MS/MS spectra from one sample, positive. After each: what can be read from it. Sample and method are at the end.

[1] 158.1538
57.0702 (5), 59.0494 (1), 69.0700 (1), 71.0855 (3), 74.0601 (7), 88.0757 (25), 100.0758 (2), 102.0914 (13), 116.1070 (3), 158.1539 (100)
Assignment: Level 3: related to the [M+H]+ ion of Perlargonic acid, CCCCCCCCC(=O)O, with +HN -O (-0.9840 Da). So [M+H]+ of C9H19NO. Most simply O replaced by NH (such as acid to amide), position undetermined. The link is tentative. Retention time: 10.5 min.
Assigned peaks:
  57.0702 = C4H9+
  59.0494 = C3H7O+ (loss of C6H13N)
  69.0700 = C5H9+ (loss of C4H11NO)
  71.0855 = C5H11+ (loss of C4H9NO)
  74.0601 = C3H8NO+ (loss of C6H12)
  88.0757 = C4H10NO+ (loss of C5H10)
  100.0758 = C5H10NO+ (loss of C4H10)
  102.0914 = C5H12NO+ (loss of C4H8)
  116.1070 = C6H14NO+ (loss of C3H6)
  158.1539 = precursor

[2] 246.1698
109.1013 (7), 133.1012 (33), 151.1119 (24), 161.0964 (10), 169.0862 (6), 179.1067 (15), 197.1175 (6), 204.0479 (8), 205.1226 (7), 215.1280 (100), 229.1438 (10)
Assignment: The ion is C12H24NO4+. Retention time: 10.4 min.
Assigned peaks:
  109.1013 = C8H13+
  133.1012 = C10H13+
  151.1119 = C10H15O+ (loss of C2H9NO3)
  161.0964 = C11H13O+ (loss of CH11NO3)
  169.0862 = C9H13O3+ (loss of C3H11NO)
  179.1067 = C11H15O2+ (loss of CH9NO2)
  197.1175 = C11H17O3+ (loss of CH7NO)
  215.1280 = C11H19O4+ (loss of CH5N)
  229.1438 = C12H21O4+ (loss of NH3)

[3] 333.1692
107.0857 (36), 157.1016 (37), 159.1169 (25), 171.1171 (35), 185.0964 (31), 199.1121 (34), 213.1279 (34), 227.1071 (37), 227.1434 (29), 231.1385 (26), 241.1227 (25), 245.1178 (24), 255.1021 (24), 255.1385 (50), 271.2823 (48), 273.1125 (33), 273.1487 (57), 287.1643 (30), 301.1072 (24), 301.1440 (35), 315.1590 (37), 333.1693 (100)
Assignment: The ion is C19H25O5+. Retention time: 10.5 min.
Assigned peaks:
  107.0857 = C8H11+
  157.1016 = C12H13+
  159.1169 = C12H15+
  171.1171 = C13H15+
  185.0964 = C13H13O+
  199.1121 = C14H15O+
  213.1279 = C15H17O+
  227.1071 = C15H15O2+
  227.1434 = C16H19O+
  231.1385 = C15H19O2+
  241.1227 = C16H17O2+ (loss of C3H8O3)
  245.1178 = C15H17O3+ (loss of C4H8O2)
  255.1021 = C16H15O3+ (loss of C3H10O2)
  255.1385 = C17H19O2+ (loss of C2H6O3)
  273.1125 = C16H17O4+ (loss of C3H8O)
  273.1487 = C17H21O3+ (loss of C2H4O2)
  287.1643 = C18H23O3+ (loss of CH2O2)
  301.1440 = C18H21O4+ (loss of CH4O)
  315.1590 = C19H23O4+ (loss of H2O)
  333.1693 = precursor

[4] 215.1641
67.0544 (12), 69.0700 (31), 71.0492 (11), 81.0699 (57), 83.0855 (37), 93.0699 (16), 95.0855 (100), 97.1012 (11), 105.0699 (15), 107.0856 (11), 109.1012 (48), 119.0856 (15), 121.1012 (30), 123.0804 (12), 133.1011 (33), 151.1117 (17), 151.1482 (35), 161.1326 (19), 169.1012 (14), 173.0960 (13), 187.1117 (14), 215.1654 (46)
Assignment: Likely formula C12H22O3 ([M+H]+, ion C12H23O3+). Retention time: 10.5 min.
Assigned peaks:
  67.0544 = C5H7+
  69.0700 = C5H9+
  71.0492 = C4H7O+
  81.0699 = C6H9+
  83.0855 = C6H11+
  93.0699 = C7H9+
  95.0855 = C7H11+
  97.1012 = C7H13+
  105.0699 = C8H9+
  107.0856 = C8H11+
  109.1012 = C8H13+
  119.0856 = C9H11+ (loss of C3H12O3)
  121.1012 = C9H13+ (loss of C3H10O3)
  133.1011 = C10H13+ (loss of C2H10O3)
  151.1117 = C10H15O+ (loss of C2H8O2)
  151.1482 = C11H19+ (loss of CH2O2 + H2O)
  161.1326 = C12H17+ (loss of 3 H2O)
  215.1654 = precursor

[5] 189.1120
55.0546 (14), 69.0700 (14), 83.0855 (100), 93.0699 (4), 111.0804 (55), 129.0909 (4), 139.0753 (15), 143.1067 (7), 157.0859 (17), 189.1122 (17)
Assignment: The ion is C9H17O4+. Retention time: 10.7 min.
Assigned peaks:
  55.0546 = C4H7+
  69.0700 = C5H9+
  83.0855 = C6H11+
  93.0699 = C7H9+ (loss of C2H8O4)
  111.0804 = C7H11O+ (loss of C2H6O3)
  129.0909 = C7H13O2+ (loss of C2H4O2)
  139.0753 = C8H11O2+ (loss of CH6O2)
  143.1067 = C8H15O2+ (loss of CH2O2)
  157.0859 = C8H13O3+ (loss of CH4O)
  189.1122 = precursor

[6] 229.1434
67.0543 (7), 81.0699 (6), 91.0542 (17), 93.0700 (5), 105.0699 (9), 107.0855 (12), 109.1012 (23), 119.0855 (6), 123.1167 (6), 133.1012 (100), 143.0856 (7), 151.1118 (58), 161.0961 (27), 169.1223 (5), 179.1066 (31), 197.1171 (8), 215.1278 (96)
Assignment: Level 3: related to the [M+H]+ ion of 10-Methoxy-10-oxodecanoic acid, COC(=O)CCCCCCCCC(=O)O, with +C (+12.0000 Da). That gives C12H20O4 ([M+H]+). Treat the relationship as a lead only. Retention time: 10.4 min.
Assigned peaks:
  67.0543 = C5H7+
  81.0699 = C6H9+
  91.0542 = C7H7+
  93.0700 = C7H9+
  105.0699 = C8H9+
  107.0855 = C8H11+
  109.1012 = C8H13+
  119.0855 = C9H11+
  123.1167 = C9H15+
  133.1012 = C10H13+ (loss of C2H8O4)
  143.0856 = C11H11+ (loss of CH10O4)
  151.1118 = C10H15O+ (loss of C2H6O3)
  161.0961 = C11H13O+ (loss of CH8O3)
  179.1066 = C11H15O2+ (loss of CH6O2)
  197.1171 = C11H17O3+ (loss of CH4O)
  215.1278 = C11H19O4+ (loss of CH2)

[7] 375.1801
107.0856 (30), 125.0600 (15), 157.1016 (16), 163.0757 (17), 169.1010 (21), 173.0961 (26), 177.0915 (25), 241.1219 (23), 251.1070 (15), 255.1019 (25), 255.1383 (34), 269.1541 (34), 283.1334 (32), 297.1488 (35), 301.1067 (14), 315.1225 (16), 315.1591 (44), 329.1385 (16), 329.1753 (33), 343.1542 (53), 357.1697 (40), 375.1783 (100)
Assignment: The ion is C21H27O6+. Retention time: 10.1 min.
Assigned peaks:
  107.0856 = C8H11+
  125.0600 = C7H9O2+
  157.1016 = C12H13+
  163.0757 = C10H11O2+
  169.1010 = C13H13+
  173.0961 = C12H13O+
  177.0915 = C11H13O2+
  241.1219 = C16H17O2+
  255.1019 = C16H15O3+
  255.1383 = C17H19O2+
  269.1541 = C18H21O2+
  283.1334 = C18H19O3+ (loss of C3H8O3)
  297.1488 = C19H21O3+ (loss of C2H6O3)
  301.1067 = C17H17O5+ (loss of C4H10O)
  315.1225 = C18H19O5+ (loss of C3H8O)
  315.1591 = C19H23O4+ (loss of C2H4O2)
  329.1385 = C19H21O5+ (loss of C2H6O)
  329.1753 = C20H25O4+ (loss of CH2O2)
  343.1542 = C20H23O5+ (loss of CH4O)
  357.1697 = C21H25O5+ (loss of H2O)
  375.1783 = precursor

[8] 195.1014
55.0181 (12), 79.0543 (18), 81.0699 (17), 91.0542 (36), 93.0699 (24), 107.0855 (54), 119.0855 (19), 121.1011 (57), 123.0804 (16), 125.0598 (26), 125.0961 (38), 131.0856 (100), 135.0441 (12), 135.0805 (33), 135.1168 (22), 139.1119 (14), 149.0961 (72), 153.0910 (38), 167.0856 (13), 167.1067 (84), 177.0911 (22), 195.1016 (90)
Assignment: The ion is C11H15O3+. Retention time: 10.3 min.
Assigned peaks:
  55.0181 = C3H3O+
  79.0543 = C6H7+
  81.0699 = C6H9+
  91.0542 = C7H7+
  93.0699 = C7H9+
  107.0855 = C8H11+ (loss of C3H4O3)
  119.0855 = C9H11+ (loss of C2H4O3)
  121.1011 = C9H13+ (loss of C2H2O3)
  123.0804 = C8H11O+ (loss of C3H4O2)
  125.0598 = C7H9O2+ (loss of C4H6O)
  125.0961 = C8H13O+ (loss of C3H2O2)
  131.0856 = C10H11+ (loss of CH2O2 + H2O)
  135.0441 = C8H7O2+ (loss of C3H8O)
  135.0805 = C9H11O+ (loss of C2H4O2)
  139.1119 = C9H15O+ (loss of C2O2)
  149.0961 = C10H13O+ (loss of CH2O2)
  153.0910 = C9H13O2+ (loss of C2H2O)
  167.1067 = C10H15O2+ (loss of CO)
  177.0911 = C11H13O2+ (loss of H2O)
  195.1016 = precursor

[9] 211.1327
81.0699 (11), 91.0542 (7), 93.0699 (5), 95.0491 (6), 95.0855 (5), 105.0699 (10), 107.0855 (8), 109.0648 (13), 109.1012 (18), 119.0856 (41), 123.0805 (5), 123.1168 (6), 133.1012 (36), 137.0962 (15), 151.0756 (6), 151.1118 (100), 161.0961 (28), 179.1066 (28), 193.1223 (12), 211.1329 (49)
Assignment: The ion is C12H19O3+. Retention time: 10.5 min.
Assigned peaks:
  81.0699 = C6H9+
  91.0542 = C7H7+
  93.0699 = C7H9+
  95.0491 = C6H7O+
  95.0855 = C7H11+
  105.0699 = C8H9+
  107.0855 = C8H11+
  109.0648 = C7H9O+
  109.1012 = C8H13+
  119.0856 = C9H11+ (loss of C3H8O3)
  123.0805 = C8H11O+ (loss of C4H8O2)
  123.1168 = C9H15+ (loss of C3H4O3)
  133.1012 = C10H13+ (loss of C2H6O3)
  137.0962 = C9H13O+ (loss of C3H6O2)
  151.0756 = C9H11O2+ (loss of C3H8O)
  151.1118 = C10H15O+ (loss of C2H4O2)
  161.0961 = C11H13O+ (loss of CH6O2)
  179.1066 = C11H15O2+ (loss of CH4O)
  193.1223 = C12H17O2+ (loss of H2O)
  211.1329 = precursor

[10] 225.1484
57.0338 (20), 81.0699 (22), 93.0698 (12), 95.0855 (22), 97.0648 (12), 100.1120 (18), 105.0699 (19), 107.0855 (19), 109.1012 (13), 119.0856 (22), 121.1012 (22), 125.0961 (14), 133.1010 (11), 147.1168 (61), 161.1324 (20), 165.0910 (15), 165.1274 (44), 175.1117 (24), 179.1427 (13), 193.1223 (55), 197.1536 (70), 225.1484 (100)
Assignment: The ion is C13H21O3+. Retention time: 10.7 min.
Chance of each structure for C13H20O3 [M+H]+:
  0.19 Methyl jasmonate, CCC=CCC1C(=O)CCC1CC(=O)OC
  0.81 none of these
Assigned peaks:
  57.0338 = C3H5O+
  81.0699 = C6H9+
  93.0698 = C7H9+
  95.0855 = C7H11+
  97.0648 = C6H9O+
  105.0699 = C8H9+
  107.0855 = C8H11+
  109.1012 = C8H13+
  119.0856 = C9H11+
  121.1012 = C9H13+
  125.0961 = C8H13O+
  133.1010 = C10H13+ (loss of C3H8O3)
  147.1168 = C11H15+ (loss of C2H6O3)
  161.1324 = C12H17+ (loss of CH2O2 + H2O)
  165.0910 = C10H13O2+ (loss of C3H8O)
  165.1274 = C11H17O+ (loss of C2H4O2)
  175.1117 = C12H15O+ (loss of CH6O2)
  179.1427 = C12H19O+ (loss of CH2O2)
  193.1223 = C12H17O2+ (loss of CH4O)
  197.1536 = C12H21O2+ (loss of CO)
  225.1484 = precursor

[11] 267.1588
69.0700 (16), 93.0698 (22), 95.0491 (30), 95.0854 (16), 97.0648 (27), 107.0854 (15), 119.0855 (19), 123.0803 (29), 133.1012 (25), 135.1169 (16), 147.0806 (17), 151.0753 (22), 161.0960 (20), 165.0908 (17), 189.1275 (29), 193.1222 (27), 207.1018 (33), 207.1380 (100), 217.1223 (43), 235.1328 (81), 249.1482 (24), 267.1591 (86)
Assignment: The ion is C15H23O4+. Retention time: 10.1 min.
Assigned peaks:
  69.0700 = C5H9+
  93.0698 = C7H9+
  95.0491 = C6H7O+
  95.0854 = C7H11+
  97.0648 = C6H9O+
  107.0854 = C8H11+
  119.0855 = C9H11+
  123.0803 = C8H11O+
  133.1012 = C10H13+
  135.1169 = C10H15+
  147.0806 = C10H11O+
  151.0753 = C9H11O2+
  161.0960 = C11H13O+
  165.0908 = C10H13O2+
  189.1275 = C13H17O+ (loss of C2H6O3)
  193.1222 = C12H17O2+ (loss of C3H6O2)
  207.1018 = C12H15O3+ (loss of C3H8O)
  207.1380 = C13H19O2+ (loss of C2H4O2)
  217.1223 = C14H17O2+ (loss of CH6O2)
  235.1328 = C14H19O3+ (loss of CH4O)
  249.1482 = C15H21O3+ (loss of H2O)
  267.1591 = precursor

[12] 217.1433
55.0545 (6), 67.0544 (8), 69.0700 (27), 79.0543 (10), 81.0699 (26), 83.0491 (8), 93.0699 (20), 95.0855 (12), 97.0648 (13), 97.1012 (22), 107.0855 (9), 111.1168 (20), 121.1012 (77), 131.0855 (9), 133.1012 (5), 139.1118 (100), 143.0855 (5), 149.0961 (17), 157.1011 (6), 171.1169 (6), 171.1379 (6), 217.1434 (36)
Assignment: C11H20O4, seen as [M+H]+. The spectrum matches 10-Methoxy-10-oxodecanoic acid, COC(=O)CCCCCCCCC(=O)O (MSI level 2). (Organic acids and derivatives / Hydroxy acids and derivatives). Retention time: 10.4 min.
Assigned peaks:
  55.0545 = C4H7+
  67.0544 = C5H7+
  69.0700 = C5H9+
  79.0543 = C6H7+
  81.0699 = C6H9+
  83.0491 = C5H7O+
  93.0699 = C7H9+
  95.0855 = C7H11+
  97.0648 = C6H9O+
  97.1012 = C7H13+
  107.0855 = C8H11+
  111.1168 = C8H15+
  121.1012 = C9H13+ (loss of C2H8O4)
  131.0855 = C10H11+ (loss of CH10O4)
  139.1118 = C9H15O+ (loss of C2H6O3)
  149.0961 = C10H13O+ (loss of CH8O3)
  171.1379 = C10H19O2+ (loss of CH2O2)
  217.1434 = precursor

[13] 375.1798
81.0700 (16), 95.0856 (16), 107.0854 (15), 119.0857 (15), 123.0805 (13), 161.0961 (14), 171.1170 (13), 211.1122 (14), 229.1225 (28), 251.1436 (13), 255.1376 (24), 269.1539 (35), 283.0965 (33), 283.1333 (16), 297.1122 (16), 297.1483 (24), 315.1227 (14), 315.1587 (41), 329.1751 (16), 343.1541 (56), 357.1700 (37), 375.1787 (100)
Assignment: The ion is C21H27O6+. Retention time: 10.5 min.
Assigned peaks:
  81.0700 = C6H9+
  95.0856 = C7H11+
  107.0854 = C8H11+
  119.0857 = C9H11+
  123.0805 = C8H11O+
  161.0961 = C11H13O+
  171.1170 = C13H15+
  211.1122 = C15H15O+
  229.1225 = C15H17O2+
  251.1436 = C18H19O+
  255.1376 = C17H19O2+
  269.1539 = C18H21O2+
  283.1333 = C18H19O3+ (loss of C3H8O3)
  297.1122 = C18H17O4+ (loss of C3H10O2)
  297.1483 = C19H21O3+ (loss of C2H6O3)
  315.1227 = C18H19O5+ (loss of C3H8O)
  315.1587 = C19H23O4+ (loss of C2H4O2)
  329.1751 = C20H25O4+ (loss of CH2O2)
  343.1541 = C20H23O5+ (loss of CH4O)
  357.1700 = C21H25O5+ (loss of H2O)
  375.1787 = precursor

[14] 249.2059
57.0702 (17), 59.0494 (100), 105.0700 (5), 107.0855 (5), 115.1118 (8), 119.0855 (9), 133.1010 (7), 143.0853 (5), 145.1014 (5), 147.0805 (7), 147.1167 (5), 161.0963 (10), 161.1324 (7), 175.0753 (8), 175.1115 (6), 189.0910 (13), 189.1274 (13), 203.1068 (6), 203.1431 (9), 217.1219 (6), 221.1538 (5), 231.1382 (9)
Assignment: Likely formula C13H28O4 ([M+H]+, ion C13H29O4+). Retention time: 10.5 min.
Assigned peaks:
  57.0702 = C4H9+
  59.0494 = C3H7O+
  105.0700 = C8H9+
  107.0855 = C8H11+
  115.1118 = C7H15O+
  119.0855 = C9H11+
  133.1010 = C10H13+
  147.1167 = C11H15+
  161.1324 = C12H17+ (loss of CH12O4)

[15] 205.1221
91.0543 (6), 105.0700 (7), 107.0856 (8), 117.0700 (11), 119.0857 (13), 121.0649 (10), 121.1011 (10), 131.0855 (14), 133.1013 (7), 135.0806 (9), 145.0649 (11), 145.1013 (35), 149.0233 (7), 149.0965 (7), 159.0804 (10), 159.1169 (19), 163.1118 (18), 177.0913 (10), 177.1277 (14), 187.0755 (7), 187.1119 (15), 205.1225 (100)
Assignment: The ion is C13H17O2+. Retention time: 10.5 min.
Assigned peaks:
  91.0543 = C7H7+
  105.0700 = C8H9+
  107.0856 = C8H11+ (loss of C5H6O2)
  117.0700 = C9H9+ (loss of C4H8O2)
  119.0857 = C9H11+ (loss of C4H6O2)
  121.0649 = C8H9O+ (loss of C5H8O)
  121.1011 = C9H13+ (loss of C4H4O2)
  131.0855 = C10H11+ (loss of C3H6O2)
  133.1013 = C10H13+ (loss of C3H4O2)
  135.0806 = C9H11O+ (loss of C4H6O)
  145.0649 = C10H9O+ (loss of C3H8O)
  145.1013 = C11H13+ (loss of C2H4O2)
  149.0965 = C10H13O+ (loss of C3H4O)
  159.0804 = C11H11O+ (loss of C2H6O)
  159.1169 = C12H15+ (loss of CH2O2)
  163.1118 = C11H15O+ (loss of C2H2O)
  177.0913 = C11H13O2+ (loss of C2H4)
  177.1277 = C12H17O+ (loss of CO)
  187.1119 = C13H15O+ (loss of H2O)
  205.1225 = precursor

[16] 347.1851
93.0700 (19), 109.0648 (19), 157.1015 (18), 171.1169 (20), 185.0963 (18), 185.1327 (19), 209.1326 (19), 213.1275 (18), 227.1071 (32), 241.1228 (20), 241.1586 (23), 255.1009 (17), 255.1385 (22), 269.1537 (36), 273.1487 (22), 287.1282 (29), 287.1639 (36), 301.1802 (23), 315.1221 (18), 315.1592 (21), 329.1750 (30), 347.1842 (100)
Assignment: The ion is C20H27O5+. Retention time: 10.6 min.
Assigned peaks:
  93.0700 = C7H9+
  109.0648 = C7H9O+
  157.1015 = C12H13+
  171.1169 = C13H15+
  185.0963 = C13H13O+
  185.1327 = C14H17+
  209.1326 = C16H17+
  213.1275 = C15H17O+
  227.1071 = C15H15O2+
  241.1228 = C16H17O2+
  241.1586 = C17H21O+
  255.1385 = C17H19O2+ (loss of C3H8O3)
  269.1537 = C18H21O2+ (loss of C2H6O3)
  273.1487 = C17H21O3+ (loss of C3H6O2)
  287.1282 = C17H19O4+ (loss of C3H8O)
  287.1639 = C18H23O3+ (loss of C2H4O2)
  301.1802 = C19H25O3+ (loss of CH2O2)
  315.1592 = C19H23O4+ (loss of CH4O)
  329.1750 = C20H25O4+ (loss of H2O)
  347.1842 = precursor

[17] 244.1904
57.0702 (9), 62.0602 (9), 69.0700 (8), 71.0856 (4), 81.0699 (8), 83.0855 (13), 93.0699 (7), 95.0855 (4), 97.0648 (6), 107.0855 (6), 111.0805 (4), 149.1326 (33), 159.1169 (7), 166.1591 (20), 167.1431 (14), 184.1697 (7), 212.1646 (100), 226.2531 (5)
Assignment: Likely formula C13H25NO3 ([M+H]+, ion C13H26NO3+). Likely class: Fatty Acyls. Retention time: 10.5 min.
Assigned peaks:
  57.0702 = C4H9+
  62.0602 = C2H8NO+
  69.0700 = C5H9+
  71.0856 = C5H11+
  81.0699 = C6H9+
  83.0855 = C6H11+
  93.0699 = C7H9+
  95.0855 = C7H11+
  97.0648 = C6H9O+
  107.0855 = C8H11+
  111.0805 = C7H11O+
  149.1326 = C11H17+ (loss of C2H9NO3)
  159.1169 = C12H15+ (loss of CH11NO3)
  166.1591 = C11H20N+ (loss of C2H6O3)
  167.1431 = C11H19O+ (loss of C2H7NO2)
  184.1697 = C11H22NO+ (loss of C2H4O2)
  212.1646 = C12H22NO2+ (loss of CH4O)

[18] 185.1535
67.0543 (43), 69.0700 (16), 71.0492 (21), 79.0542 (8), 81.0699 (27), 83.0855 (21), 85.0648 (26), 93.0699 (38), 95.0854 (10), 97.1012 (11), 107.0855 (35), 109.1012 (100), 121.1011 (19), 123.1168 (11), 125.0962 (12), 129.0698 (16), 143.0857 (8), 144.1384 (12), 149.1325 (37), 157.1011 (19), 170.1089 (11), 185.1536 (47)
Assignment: Likely formula C11H20O2 ([M+H]+, ion C11H21O2+). Retention time: 10.2 min.
Assigned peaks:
  67.0543 = C5H7+
  69.0700 = C5H9+
  71.0492 = C4H7O+
  79.0542 = C6H7+
  81.0699 = C6H9+
  83.0855 = C6H11+
  85.0648 = C5H9O+
  93.0699 = C7H9+ (loss of C4H12O2)
  95.0854 = C7H11+ (loss of C4H10O2)
  97.1012 = C7H13+ (loss of C4H8O2)
  107.0855 = C8H11+ (loss of C3H10O2)
  109.1012 = C8H13+ (loss of C3H8O2)
  121.1011 = C9H13+ (loss of C2H8O2)
  123.1168 = C9H15+ (loss of C2H6O2)
  125.0962 = C8H13O+ (loss of C3H8O)
  149.1325 = C11H17+ (loss of 2 H2O)
  185.1536 = precursor

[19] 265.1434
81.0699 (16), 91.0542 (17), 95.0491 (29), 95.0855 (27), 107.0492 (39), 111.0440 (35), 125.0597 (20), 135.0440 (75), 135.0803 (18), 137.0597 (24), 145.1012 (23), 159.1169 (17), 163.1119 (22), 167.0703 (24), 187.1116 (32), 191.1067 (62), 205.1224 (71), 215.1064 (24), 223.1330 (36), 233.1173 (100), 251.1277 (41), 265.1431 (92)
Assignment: The ion is C15H21O4+. Retention time: 10.6 min.
Assigned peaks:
  81.0699 = C6H9+
  91.0542 = C7H7+
  95.0491 = C6H7O+
  95.0855 = C7H11+
  107.0492 = C7H7O+
  111.0440 = C6H7O2+
  125.0597 = C7H9O2+
  135.0440 = C8H7O2+
  135.0803 = C9H11O+
  137.0597 = C8H9O2+
  145.1012 = C11H13+
  159.1169 = C12H15+
  163.1119 = C11H15O+
  167.0703 = C9H11O3+ (loss of C6H10O)
  187.1116 = C13H15O+ (loss of C2H6O3)
  191.1067 = C12H15O2+ (loss of C3H6O2)
  205.1224 = C13H17O2+ (loss of C2H4O2)
  215.1064 = C14H15O2+ (loss of CH6O2)
  223.1330 = C13H19O3+ (loss of C2H2O)
  233.1173 = C14H17O3+ (loss of CH4O)
  251.1277 = C14H19O4+ (loss of CH2)
  265.1431 = precursor

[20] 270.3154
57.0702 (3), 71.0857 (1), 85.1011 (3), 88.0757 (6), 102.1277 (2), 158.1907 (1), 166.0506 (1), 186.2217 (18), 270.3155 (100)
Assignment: The ion is C18H40N+. Likely class: Organonitrogen compounds. Retention time: 10.6 min.
Assigned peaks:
  57.0702 = C4H9+
  71.0857 = C5H11+
  85.1011 = C6H13+
  102.1277 = C6H16N+
  158.1907 = C10H24N+
  186.2217 = C12H28N+ (loss of C6H12)
  270.3155 = precursor

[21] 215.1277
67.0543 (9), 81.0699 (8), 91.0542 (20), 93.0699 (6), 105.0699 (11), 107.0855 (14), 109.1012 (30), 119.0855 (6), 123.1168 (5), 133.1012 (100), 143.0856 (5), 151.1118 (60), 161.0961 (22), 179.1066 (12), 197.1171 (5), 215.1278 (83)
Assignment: Formula C11H18O4, ion [M+H]+. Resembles 2-Undecenedioic acid (O=C(O)C=CCCCCCCCC(=O)O) but not peak for peak; possibly an isomer. Class: Lipids and lipid-like molecules / Fatty Acyls. Retention time: 10.4 min.
Assigned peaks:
  81.0699 = C6H9+
  91.0542 = C7H7+
  93.0699 = C7H9+
  105.0699 = C8H9+
  107.0855 = C8H11+
  109.1012 = C8H13+
  123.1168 = C9H15+ (loss of C2H4O4)
  133.1012 = C10H13+ (loss of CH6O4)
  151.1118 = C10H15O+ (loss of CH2O2 + H2O)
  215.1278 = precursor

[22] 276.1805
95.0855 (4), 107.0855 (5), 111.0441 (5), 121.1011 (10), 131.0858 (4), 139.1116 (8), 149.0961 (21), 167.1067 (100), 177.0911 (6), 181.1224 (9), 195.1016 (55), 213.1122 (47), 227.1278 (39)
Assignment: The ion is C13H26NO5+. Retention time: 10.6 min.
Assigned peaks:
  95.0855 = C7H11+
  107.0855 = C8H11+
  111.0441 = C6H7O2+
  121.1011 = C9H13+
  131.0858 = C10H11+
  139.1116 = C9H15O+
  149.0961 = C10H13O+
  167.1067 = C10H15O2+
  177.0911 = C11H13O2+ (loss of C2H13NO3)
  181.1224 = C11H17O2+ (loss of C2H9NO3)
  195.1016 = C11H15O3+ (loss of C2H11NO2)
  213.1122 = C11H17O4+ (loss of C2H9NO)
  227.1278 = C12H19O4+ (loss of CH7NO)

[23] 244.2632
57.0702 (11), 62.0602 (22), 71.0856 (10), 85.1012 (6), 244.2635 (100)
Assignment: Likely formula C15H33NO ([M+H]+, ion C15H34NO+). Retention time: 10.3 min.
Chance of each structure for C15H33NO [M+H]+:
  0.16 2-(tridecan-2-ylamino)ethanol, CCCCCCCCCCCC(C)NCCO
  0.84 none of these
Assigned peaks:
  57.0702 = C4H9+
  62.0602 = C2H8NO+
  71.0856 = C5H11+
  85.1012 = C6H13+
  244.2635 = precursor

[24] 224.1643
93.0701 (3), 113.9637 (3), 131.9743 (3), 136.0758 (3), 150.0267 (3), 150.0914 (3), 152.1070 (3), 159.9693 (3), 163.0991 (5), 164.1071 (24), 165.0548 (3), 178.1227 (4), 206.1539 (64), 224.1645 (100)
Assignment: Likely formula C13H21NO2 ([M+H]+, ion C13H22NO2+). Retention time: 10.3 min.
Assigned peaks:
  93.0701 = C7H9+
  136.0758 = C8H10NO+ (loss of C5H12O)
  150.0914 = C9H12NO+ (loss of C4H10O)
  152.1070 = C9H14NO+ (loss of C4H8O)
  164.1071 = C10H14NO+ (loss of C3H8O)
  178.1227 = C11H16NO+ (loss of C2H6O)
  206.1539 = C13H20NO+ (loss of H2O)
  224.1645 = precursor

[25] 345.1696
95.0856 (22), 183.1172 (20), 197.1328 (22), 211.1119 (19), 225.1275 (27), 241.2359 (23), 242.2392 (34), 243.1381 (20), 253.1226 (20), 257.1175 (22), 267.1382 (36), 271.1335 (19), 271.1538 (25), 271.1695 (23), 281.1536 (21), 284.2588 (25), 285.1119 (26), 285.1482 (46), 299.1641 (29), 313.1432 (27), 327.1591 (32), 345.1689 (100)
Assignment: The ion is C20H25O5+. Retention time: 10.2 min.
Assigned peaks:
  95.0856 = C7H11+
  183.1172 = C14H15+
  197.1328 = C15H17+
  211.1119 = C15H15O+
  225.1275 = C16H17O+
  243.1381 = C16H19O2+
  253.1226 = C17H17O2+ (loss of C3H8O3)
  257.1175 = C16H17O3+ (loss of C4H8O2)
  267.1382 = C18H19O2+ (loss of C2H6O3)
  271.1335 = C17H19O3+ (loss of C3H6O2)
  271.1695 = C18H23O2+ (loss of C2H2O3)
  281.1536 = C19H21O2+ (loss of CH2O2 + H2O)
  285.1119 = C17H17O4+ (loss of C3H8O)
  285.1482 = C18H21O3+ (loss of C2H4O2)
  299.1641 = C19H23O3+ (loss of CH2O2)
  313.1432 = C19H21O4+ (loss of CH4O)
  327.1591 = C20H23O4+ (loss of H2O)
  345.1689 = precursor

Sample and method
Listed for the study as a whole: Synechococcus, environmental samples
Acquired on: Q Exactive
Study design: Interlaboratory comparison of LC-MS/MS profiling of marine dissolved organic matter and algal extracts. Samples from one lab were run in positive mode with replicate injections.
Preparation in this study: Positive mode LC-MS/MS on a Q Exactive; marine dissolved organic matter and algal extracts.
Method: positive mode MS/MS, Q Exactive
Title: DOM Interlab-LCMS 2021 - lab22
